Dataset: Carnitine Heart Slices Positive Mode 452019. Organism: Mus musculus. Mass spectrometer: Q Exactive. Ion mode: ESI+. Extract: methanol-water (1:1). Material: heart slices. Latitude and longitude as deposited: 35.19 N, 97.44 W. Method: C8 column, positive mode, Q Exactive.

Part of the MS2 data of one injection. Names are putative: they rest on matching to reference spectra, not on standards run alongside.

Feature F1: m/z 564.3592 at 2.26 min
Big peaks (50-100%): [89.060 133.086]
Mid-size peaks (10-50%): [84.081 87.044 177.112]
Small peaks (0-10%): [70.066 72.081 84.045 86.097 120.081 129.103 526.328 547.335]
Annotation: The ion is C24H54NO13+. Likely class: Organooxygen compounds.
Peak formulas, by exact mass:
  m/z 87.044 C4H7O2+
  m/z 89.060 C4H9O2+
  m/z 133.086 C6H13O3+
  m/z 177.112 C8H17O4+
  m/z 547.335 C24H51O13+ loss of NH3

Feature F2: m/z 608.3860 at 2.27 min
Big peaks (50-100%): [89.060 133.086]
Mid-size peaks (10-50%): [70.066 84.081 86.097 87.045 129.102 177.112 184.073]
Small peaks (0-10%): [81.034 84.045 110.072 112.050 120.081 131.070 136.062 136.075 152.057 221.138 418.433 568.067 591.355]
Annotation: The ion is C26H58NO14+. Likely class: Organooxygen compounds.
Peak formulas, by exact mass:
  m/z 81.034 C5H5O+
  m/z 87.045 C4H7O2+
  m/z 89.060 C4H9O2+
  m/z 133.086 C6H13O3+
  m/z 152.057 C4H10NO5+
  m/z 177.112 C8H17O4+
  m/z 184.073 C9H12O4+•
  m/z 221.138 C10H21O5+

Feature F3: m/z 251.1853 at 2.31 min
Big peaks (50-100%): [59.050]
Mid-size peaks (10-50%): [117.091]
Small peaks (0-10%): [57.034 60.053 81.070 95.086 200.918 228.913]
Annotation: Likely formula C12H26O5 ([M+H]+, ion C12H27O5+). Likely class: Organooxygen compounds.
Chance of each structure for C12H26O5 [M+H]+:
  Tetrapropylene glycol, CC(O)COC(C)COC(C)COC(C)CO, p=0.48
  CC(O)COCC(C)OC(C)COCC(C)O, p=0.05
  1-[2-[2-(2-hydroxypropoxy)propoxy]propoxy]propan-2-ol, CC(O)COCC(C)OCC(C)OCC(C)O, p=0.04
  CC(O)COC(C)COCC(C)OCC(C)O, p=0.04
  other, p=0.39
Peak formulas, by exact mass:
  m/z 57.034 C3H5O+ loss of C9H22O4
  m/z 59.050 C3H7O+ loss of C9H20O4
  m/z 81.070 C6H9+ loss of C6H18O5
  m/z 117.091 C6H13O2+ loss of C6H14O3

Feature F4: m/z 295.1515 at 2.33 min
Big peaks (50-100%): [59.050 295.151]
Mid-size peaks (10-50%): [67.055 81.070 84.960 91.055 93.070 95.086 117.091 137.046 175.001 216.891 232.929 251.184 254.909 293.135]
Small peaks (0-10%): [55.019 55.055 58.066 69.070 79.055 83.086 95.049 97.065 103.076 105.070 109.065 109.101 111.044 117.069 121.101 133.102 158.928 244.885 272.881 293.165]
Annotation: The ion is C14H24NaO5+. This ion alone may not settle the call.
Peak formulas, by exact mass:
  m/z 55.019 C3H3O+
  m/z 55.055 C4H7+
  m/z 59.050 C3H7O+
  m/z 67.055 C5H7+
  m/z 69.070 C5H9+
  m/z 79.055 C6H7+
  m/z 81.070 C6H9+
  m/z 83.086 C6H11+
  m/z 91.055 C7H7+
  m/z 93.070 C7H9+
  m/z 95.049 C6H7O+
  m/z 95.086 C7H11+
  m/z 97.065 C6H9O+ loss of C8H15NaO4
  m/z 103.076 C5H11O2+ loss of C9H13NaO3
  m/z 105.070 C8H9+ loss of C6H15NaO5
  m/z 109.065 C7H9O+ loss of C7H15NaO4
  m/z 109.101 C8H13+ loss of C6H11NaO5
  m/z 111.044 C6H7O2+ loss of C8H17NaO3
  m/z 117.069 C9H9+ loss of C5H15NaO5
  m/z 117.091 C6H13O2+ loss of C8H11NaO3
  m/z 121.101 C9H13+ loss of C5H11NaO5
  m/z 133.102 C10H13+ loss of C4H11NaO5
  m/z 137.046 C4H9O5+ loss of C10H15Na
  m/z 295.151 precursor

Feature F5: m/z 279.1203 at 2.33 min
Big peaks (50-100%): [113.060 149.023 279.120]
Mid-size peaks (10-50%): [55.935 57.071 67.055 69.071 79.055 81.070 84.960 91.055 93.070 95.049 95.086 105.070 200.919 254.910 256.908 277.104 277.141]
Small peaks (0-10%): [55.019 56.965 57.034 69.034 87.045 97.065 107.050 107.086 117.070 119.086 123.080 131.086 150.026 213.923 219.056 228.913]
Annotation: The ion is C13H20NaO5+. This ion alone may not settle the call.
Peak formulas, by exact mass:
  m/z 55.019 C3H3O+
  m/z 57.034 C3H5O+
  m/z 57.071 C4H9+
  m/z 67.055 C5H7+
  m/z 69.034 C4H5O+
  m/z 69.071 C5H9+
  m/z 79.055 C6H7+
  m/z 81.070 C6H9+ loss of C7H11NaO5
  m/z 87.045 C4H7O2+ loss of C9H13NaO3
  m/z 91.055 C7H7+ loss of C6H13NaO5
  m/z 93.070 C7H9+ loss of C6H11NaO5
  m/z 95.049 C6H7O+ loss of C7H13NaO4
  m/z 95.086 C7H11+ loss of C6H9NaO5
  m/z 97.065 C6H9O+ loss of C7H11NaO4
  m/z 105.070 C8H9+ loss of C5H11NaO5
  m/z 107.050 C7H7O+ loss of C6H13NaO4
  m/z 107.086 C8H11+ loss of C5H9NaO5
  m/z 113.060 C6H9O2+ loss of C7H11NaO3
  m/z 117.070 C9H9+ loss of C4H11NaO5
  m/z 119.086 C9H11+ loss of C4H9NaO5
  m/z 123.080 C8H11O+ loss of C5H9NaO4
  m/z 131.086 C10H11+ loss of C3H9NaO5
  m/z 149.023 C8H5O3+ loss of C5H15NaO2
  m/z 279.120 precursor

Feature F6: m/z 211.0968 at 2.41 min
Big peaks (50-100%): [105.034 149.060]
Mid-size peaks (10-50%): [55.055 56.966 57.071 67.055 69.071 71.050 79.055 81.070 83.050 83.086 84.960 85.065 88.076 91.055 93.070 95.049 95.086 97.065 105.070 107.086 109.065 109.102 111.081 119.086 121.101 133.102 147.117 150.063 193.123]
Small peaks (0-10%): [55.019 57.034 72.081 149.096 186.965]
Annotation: Likely formula C11H14O4 ([M+H]+, ion C11H15O4+). Likely class: Benzene and substituted derivatives.
Chance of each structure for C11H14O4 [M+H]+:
  2-(2-Hydroxyethoxy)ethyl benzoate, O=C(OCCOCCO)c1ccccc1, p=0.24
  other, p=0.76
Peak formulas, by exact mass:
  m/z 55.019 C3H3O+ loss of C8H12O3
  m/z 55.055 C4H7+ loss of C7H8O4
  m/z 57.034 C3H5O+ loss of C8H10O3
  m/z 57.071 C4H9+ loss of C7H6O4
  m/z 67.055 C5H7+ loss of C6H8O4
  m/z 69.071 C5H9+ loss of C6H6O4
  m/z 71.050 C4H7O+ loss of C7H8O3
  m/z 79.055 C6H7+ loss of C5H8O4
  m/z 81.070 C6H9+ loss of C5H6O4
  m/z 83.050 C5H7O+ loss of C6H8O3
  m/z 83.086 C6H11+ loss of C5H4O4
  m/z 85.065 C5H9O+ loss of C6H6O3
  m/z 91.055 C7H7+ loss of C4H8O4
  m/z 93.070 C7H9+ loss of C4H6O4
  m/z 95.049 C6H7O+ loss of C5H8O3
  m/z 95.086 C7H11+ loss of C4H4O4
  m/z 97.065 C6H9O+ loss of C5H6O3
  m/z 105.034 C7H5O+ loss of C4H10O3
  m/z 105.070 C8H9+ loss of C3H6O4
  m/z 107.086 C8H11+ loss of C3H4O4
  m/z 109.065 C7H9O+ loss of C4H6O3
  m/z 109.102 C8H13+ loss of C3H2O4
  m/z 111.081 C7H11O+ loss of C4H4O3
  m/z 119.086 C9H11+ loss of C2H4O4
  m/z 121.101 C9H13+ loss of C2H2O4
  m/z 133.102 C10H13+ loss of CH2O4
  m/z 149.060 C9H9O2+ loss of C2H6O2
  m/z 149.096 C10H13O+ loss of CH2O3

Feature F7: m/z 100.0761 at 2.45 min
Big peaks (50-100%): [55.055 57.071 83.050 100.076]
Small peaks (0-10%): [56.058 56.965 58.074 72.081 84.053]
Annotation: The ion is C5H10NO+.
Peak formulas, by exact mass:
  m/z 55.055 C4H7+ loss of CH3NO
  m/z 57.071 C4H9+ loss of HNCO
  m/z 72.081 C4H10N+ loss of CO
  m/z 83.050 C5H7O+ loss of NH3
  m/z 100.076 precursor

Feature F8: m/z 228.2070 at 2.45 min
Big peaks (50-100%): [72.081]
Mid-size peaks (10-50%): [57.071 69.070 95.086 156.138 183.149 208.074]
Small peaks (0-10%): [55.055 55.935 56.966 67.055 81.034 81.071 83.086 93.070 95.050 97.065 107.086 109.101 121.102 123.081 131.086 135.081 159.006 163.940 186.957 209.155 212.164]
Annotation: The ion is C12H26N3O+.
Peak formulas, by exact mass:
  m/z 55.055 C4H7+ loss of C8H19N3O
  m/z 57.071 C4H9+ loss of C8H17N3O
  m/z 67.055 C5H7+ loss of C7H19N3O
  m/z 69.070 C5H9+ loss of C7H17N3O
  m/z 72.081 C4H10N+ loss of C8H16N2O
  m/z 81.071 C6H9+ loss of C6H17N3O
  m/z 83.086 C6H11+ loss of C6H15N3O
  m/z 95.086 C7H11+ loss of C5H15N3O
  m/z 109.101 C8H13+ loss of C4H13N3O
  m/z 156.138 C9H18NO+ loss of C3H8N2
  m/z 183.149 C10H19N2O+ loss of C2H7N

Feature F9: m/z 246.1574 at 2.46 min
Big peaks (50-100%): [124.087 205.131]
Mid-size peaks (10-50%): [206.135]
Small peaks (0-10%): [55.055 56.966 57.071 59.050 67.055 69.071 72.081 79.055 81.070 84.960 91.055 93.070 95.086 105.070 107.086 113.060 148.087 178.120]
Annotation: The ion is C12H21N3NaO+. This ion alone may not settle the call.
Peak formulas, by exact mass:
  m/z 67.055 C5H7+ loss of C7H14N3NaO
  m/z 69.071 C5H9+ loss of C7H12N3NaO
  m/z 72.081 C4H10N+ loss of C8H11N2NaO
  m/z 79.055 C6H7+ loss of C6H14N3NaO
  m/z 81.070 C6H9+ loss of C6H12N3NaO
  m/z 93.070 C7H9+ loss of C5H12N3NaO
  m/z 95.086 C7H11+ loss of C5H10N3NaO
  m/z 107.086 C8H11+ loss of C4H10N3NaO
  m/z 124.087 C6H10N3+ loss of C6H11NaO
  m/z 148.087 C8H10N3+ loss of C4H11NaO
  m/z 178.120 C9H17NNaO+ loss of C3H4N2
  m/z 205.131 C10H18N2NaO+ loss of C2H3N

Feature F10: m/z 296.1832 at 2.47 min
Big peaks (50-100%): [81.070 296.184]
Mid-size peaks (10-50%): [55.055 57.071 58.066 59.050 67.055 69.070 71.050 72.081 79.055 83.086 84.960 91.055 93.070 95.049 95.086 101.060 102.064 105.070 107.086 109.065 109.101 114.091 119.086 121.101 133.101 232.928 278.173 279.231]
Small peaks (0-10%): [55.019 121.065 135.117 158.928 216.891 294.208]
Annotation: The ion is C14H27NNaO4+. This ion alone may not settle the call.
Peak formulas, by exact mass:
  m/z 55.019 C3H3O+
  m/z 55.055 C4H7+
  m/z 57.071 C4H9+
  m/z 58.066 C3H8N+
  m/z 59.050 C3H7O+
  m/z 67.055 C5H7+
  m/z 69.070 C5H9+
  m/z 71.050 C4H7O+
  m/z 72.081 C4H10N+
  m/z 79.055 C6H7+
  m/z 81.070 C6H9+
  m/z 83.086 C6H11+
  m/z 91.055 C7H7+
  m/z 93.070 C7H9+
  m/z 95.049 C6H7O+
  m/z 95.086 C7H11+
  m/z 101.060 C5H9O2+ loss of C9H18NNaO2
  m/z 105.070 C8H9+ loss of C6H18NNaO4
  m/z 107.086 C8H11+ loss of C6H16NNaO4
  m/z 109.065 C7H9O+ loss of C7H18NNaO3
  m/z 109.101 C8H13+ loss of C6H14NNaO4
  m/z 114.091 C6H12NO+ loss of C8H15NaO3
  m/z 119.086 C9H11+ loss of C5H16NNaO4
  m/z 121.065 C8H9O+ loss of C6H18NNaO3
  m/z 121.101 C9H13+ loss of C5H14NNaO4
  m/z 133.101 C10H13+ loss of C4H14NNaO4
  m/z 135.117 C10H15+ loss of C4H12NNaO4
  m/z 278.173 C14H25NNaO3+ loss of H2O
  m/z 296.184 precursor

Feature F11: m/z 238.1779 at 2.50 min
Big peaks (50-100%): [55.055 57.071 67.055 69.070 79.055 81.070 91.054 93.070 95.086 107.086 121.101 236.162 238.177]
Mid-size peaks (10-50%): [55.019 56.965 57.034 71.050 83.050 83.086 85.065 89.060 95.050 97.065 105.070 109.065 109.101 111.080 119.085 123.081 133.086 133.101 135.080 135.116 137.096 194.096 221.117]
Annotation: The ion is C12H25NNaO2+. This ion alone may not settle the call.
Peak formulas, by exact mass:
  m/z 55.019 C3H3O+ loss of C9H22NNaO
  m/z 55.055 C4H7+ loss of C8H18NNaO2
  m/z 57.034 C3H5O+ loss of C9H20NNaO
  m/z 57.071 C4H9+ loss of C8H16NNaO2
  m/z 67.055 C5H7+ loss of C7H18NNaO2
  m/z 69.070 C5H9+ loss of C7H16NNaO2
  m/z 71.050 C4H7O+ loss of C8H18NNaO
  m/z 79.055 C6H7+ loss of C6H18NNaO2
  m/z 81.070 C6H9+ loss of C6H16NNaO2
  m/z 83.050 C5H7O+ loss of C7H18NNaO
  m/z 83.086 C6H11+ loss of C6H14NNaO2
  m/z 85.065 C5H9O+ loss of C7H16NNaO
  m/z 91.054 C7H7+ loss of C5H18NNaO2
  m/z 93.070 C7H9+ loss of C5H16NNaO2
  m/z 95.050 C6H7O+ loss of C6H18NNaO
  m/z 95.086 C7H11+ loss of C5H14NNaO2
  m/z 97.065 C6H9O+ loss of C6H16NNaO
  m/z 105.070 C8H9+ loss of C4H16NNaO2
  m/z 107.086 C8H11+ loss of C4H14NNaO2
  m/z 109.065 C7H9O+ loss of C5H16NNaO
  m/z 109.101 C8H13+ loss of C4H12NNaO2
  m/z 111.080 C7H11O+ loss of C5H14NNaO
  m/z 119.085 C9H11+ loss of C3H14NNaO2
  m/z 121.101 C9H13+ loss of C3H12NNaO2
  m/z 123.081 C8H11O+ loss of C4H14NNaO
  m/z 133.101 C10H13+ loss of C2H12NNaO2
  m/z 135.116 C10H15+ loss of C2H10NNaO2
  m/z 137.096 C9H13O+ loss of C3H12NNaO
  m/z 238.177 precursor

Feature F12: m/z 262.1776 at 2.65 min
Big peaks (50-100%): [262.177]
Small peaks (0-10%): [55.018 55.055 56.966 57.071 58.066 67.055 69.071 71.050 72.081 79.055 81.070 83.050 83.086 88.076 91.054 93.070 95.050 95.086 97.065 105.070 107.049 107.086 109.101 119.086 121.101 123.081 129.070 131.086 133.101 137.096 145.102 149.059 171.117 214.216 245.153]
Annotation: The ion is C14H25NNaO2+. This ion alone may not settle the call.
Peak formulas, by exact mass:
  m/z 55.018 C3H3O+
  m/z 55.055 C4H7+
  m/z 57.071 C4H9+
  m/z 58.066 C3H8N+
  m/z 67.055 C5H7+ loss of C9H18NNaO2
  m/z 69.071 C5H9+ loss of C9H16NNaO2
  m/z 71.050 C4H7O+ loss of C10H18NNaO
  m/z 72.081 C4H10N+ loss of C10H15NaO2
  m/z 79.055 C6H7+ loss of C8H18NNaO2
  m/z 81.070 C6H9+ loss of C8H16NNaO2
  m/z 83.050 C5H7O+ loss of C9H18NNaO
  m/z 83.086 C6H11+ loss of C8H14NNaO2
  m/z 88.076 C4H10NO+ loss of C10H15NaO
  m/z 91.054 C7H7+ loss of C7H18NNaO2
  m/z 93.070 C7H9+ loss of C7H16NNaO2
  m/z 95.050 C6H7O+ loss of C8H18NNaO
  m/z 95.086 C7H11+ loss of C7H14NNaO2
  m/z 97.065 C6H9O+ loss of C8H16NNaO
  m/z 105.070 C8H9+ loss of C6H16NNaO2
  m/z 107.049 C7H7O+ loss of C7H18NNaO
  m/z 107.086 C8H11+ loss of C6H14NNaO2
  m/z 109.101 C8H13+ loss of C6H12NNaO2
  m/z 119.086 C9H11+ loss of C5H14NNaO2
  m/z 121.101 C9H13+ loss of C5H12NNaO2
  m/z 123.081 C8H11O+ loss of C6H14NNaO
  m/z 129.070 C10H9+ loss of C4H16NNaO2
  m/z 131.086 C10H11+ loss of C4H14NNaO2
  m/z 133.101 C10H13+ loss of C4H12NNaO2
  m/z 137.096 C9H13O+ loss of C5H12NNaO
  m/z 145.102 C11H13+ loss of C3H12NNaO2
  m/z 171.117 C13H15+ loss of CH10NNaO2
  m/z 262.177 precursor

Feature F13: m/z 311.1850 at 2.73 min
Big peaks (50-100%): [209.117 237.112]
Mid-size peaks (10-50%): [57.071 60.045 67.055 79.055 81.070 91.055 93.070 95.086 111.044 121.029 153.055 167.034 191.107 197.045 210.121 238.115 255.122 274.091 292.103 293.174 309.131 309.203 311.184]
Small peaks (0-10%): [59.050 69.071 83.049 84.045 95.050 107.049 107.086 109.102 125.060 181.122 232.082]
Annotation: Likely formula C17H26O5 ([M+H]+, ion C17H27O5+).
Peak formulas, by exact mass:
  m/z 57.071 C4H9+
  m/z 59.050 C3H7O+
  m/z 67.055 C5H7+
  m/z 69.071 C5H9+
  m/z 79.055 C6H7+
  m/z 81.070 C6H9+
  m/z 83.049 C5H7O+
  m/z 91.055 C7H7+
  m/z 93.070 C7H9+
  m/z 95.050 C6H7O+
  m/z 95.086 C7H11+
  m/z 107.049 C7H7O+
  m/z 107.086 C8H11+
  m/z 109.102 C8H13+
  m/z 111.044 C6H7O2+
  m/z 121.029 C7H5O2+ loss of C10H22O3
  m/z 125.060 C7H9O2+ loss of C10H18O3
  m/z 153.055 C8H9O3+ loss of C9H18O2
  m/z 167.034 C8H7O4+ loss of C9H20O
  m/z 181.122 C11H17O2+ loss of C6H10O3
  m/z 191.107 C12H15O2+ loss of C5H12O3
  m/z 197.045 C9H9O5+ loss of C8H18
  m/z 209.117 C12H17O3+ loss of C5H10O2
  m/z 237.112 C13H17O4+ loss of C4H10O
  m/z 311.184 precursor

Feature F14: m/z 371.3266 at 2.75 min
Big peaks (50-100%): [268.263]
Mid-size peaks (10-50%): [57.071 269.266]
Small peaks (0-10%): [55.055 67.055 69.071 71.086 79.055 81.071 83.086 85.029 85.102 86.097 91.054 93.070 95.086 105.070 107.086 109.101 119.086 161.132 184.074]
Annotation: C21H43N2O3, [M]+: Myristamidopropyl betaine or an isomer (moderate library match). CCCCCCCCCCCCCC(=O)NCCC[N+](C)(C)CC(=O)O Branching and double-bond position are not determined by this spectrum.
Peak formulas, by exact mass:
  m/z 55.055 C4H7+
  m/z 57.071 C4H9+
  m/z 67.055 C5H7+
  m/z 69.071 C5H9+
  m/z 71.086 C5H11+
  m/z 81.071 C6H9+
  m/z 83.086 C6H11+
  m/z 85.102 C6H13+
  m/z 95.086 C7H11+
  m/z 109.101 C8H13+
  m/z 268.263 C17H34NO+ loss of C4H9NO2

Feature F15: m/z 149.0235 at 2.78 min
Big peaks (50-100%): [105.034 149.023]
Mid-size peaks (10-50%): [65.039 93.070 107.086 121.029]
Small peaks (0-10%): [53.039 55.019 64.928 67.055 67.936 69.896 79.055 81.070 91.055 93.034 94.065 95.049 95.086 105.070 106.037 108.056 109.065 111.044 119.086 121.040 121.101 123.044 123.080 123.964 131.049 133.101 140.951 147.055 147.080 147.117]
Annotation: The ion is C8H5O3+.
Peak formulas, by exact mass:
  m/z 65.039 C5H5+ loss of C3O3
  m/z 93.034 C6H5O+ loss of C2O2
  m/z 105.034 C7H5O+ loss of CO2
  m/z 121.029 C7H5O2+ loss of CO
  m/z 149.023 precursor

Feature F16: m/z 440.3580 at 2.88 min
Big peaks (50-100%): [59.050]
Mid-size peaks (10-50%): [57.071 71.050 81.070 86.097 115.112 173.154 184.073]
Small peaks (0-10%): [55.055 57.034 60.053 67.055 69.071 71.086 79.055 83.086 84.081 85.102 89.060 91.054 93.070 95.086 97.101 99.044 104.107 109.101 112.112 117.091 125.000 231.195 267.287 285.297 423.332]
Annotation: Likely formula C22H46O7 ([M+NH4]+, ion C22H50NO7+). Likely class: Organooxygen compounds.
Chance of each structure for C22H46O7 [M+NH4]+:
  CCCCOCC(C)OCC(C)OCC(C)OCC(C)OCC(C)OCC(C)O, p=0.21
  CCCCOC(C)COC(C)COC(C)COC(C)COC(C)COC(C)CO, p=0.12
  other, p=0.67
Peak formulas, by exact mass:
  m/z 55.055 C4H7+
  m/z 57.071 C4H9+
  m/z 59.050 C3H7O+
  m/z 67.055 C5H7+
  m/z 69.071 C5H9+
  m/z 71.050 C4H7O+
  m/z 71.086 C5H11+
  m/z 81.070 C6H9+
  m/z 85.102 C6H13+
  m/z 89.060 C4H9O2+
  m/z 91.054 C7H7+
  m/z 95.086 C7H11+
  m/z 99.044 C5H7O2+
  m/z 109.101 C8H13+
  m/z 115.112 C7H15O+
  m/z 117.091 C6H13O2+
  m/z 173.154 C10H21O2+
  m/z 423.332 C22H47O7+ loss of NH3

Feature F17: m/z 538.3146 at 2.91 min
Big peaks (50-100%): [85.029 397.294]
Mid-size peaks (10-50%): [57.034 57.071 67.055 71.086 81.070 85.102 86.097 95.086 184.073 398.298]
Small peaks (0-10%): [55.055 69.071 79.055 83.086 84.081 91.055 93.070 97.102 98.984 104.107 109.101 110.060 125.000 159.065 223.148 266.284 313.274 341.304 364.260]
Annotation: The ion is C25H49NO9P+. Likely class: Glycerophospholipids.
Peak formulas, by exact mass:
  m/z 55.055 C4H7+
  m/z 57.034 C3H5O+
  m/z 57.071 C4H9+
  m/z 67.055 C5H7+
  m/z 69.071 C5H9+
  m/z 71.086 C5H11+
  m/z 81.070 C6H9+
  m/z 83.086 C6H11+
  m/z 84.081 C5H10N+
  m/z 85.029 C4H5O2+
  m/z 85.102 C6H13+
  m/z 86.097 C5H12N+
  m/z 91.055 C7H7+
  m/z 93.070 C7H9+
  m/z 95.086 C7H11+
  m/z 97.102 C7H13+
  m/z 98.984 H4O4P+
  m/z 104.107 C5H14NO+
  m/z 109.101 C8H13+
  m/z 125.000 C2H6O4P+
  m/z 159.065 C7H11O4+
  m/z 184.073 C5H15NO4P+
  m/z 313.274 C19H37O3+
  m/z 397.294 C23H41O5+ loss of C2H8NO4P

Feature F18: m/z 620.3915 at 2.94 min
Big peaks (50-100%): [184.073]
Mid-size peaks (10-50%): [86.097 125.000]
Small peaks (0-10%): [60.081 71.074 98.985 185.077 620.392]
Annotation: The ion is C31H59NO9P+. Likely class: Glycerophospholipids.
Peak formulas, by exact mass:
  m/z 60.081 C3H10N+
  m/z 86.097 C5H12N+
  m/z 125.000 C2H6O4P+
  m/z 184.073 C5H15NO4P+
  m/z 620.392 precursor
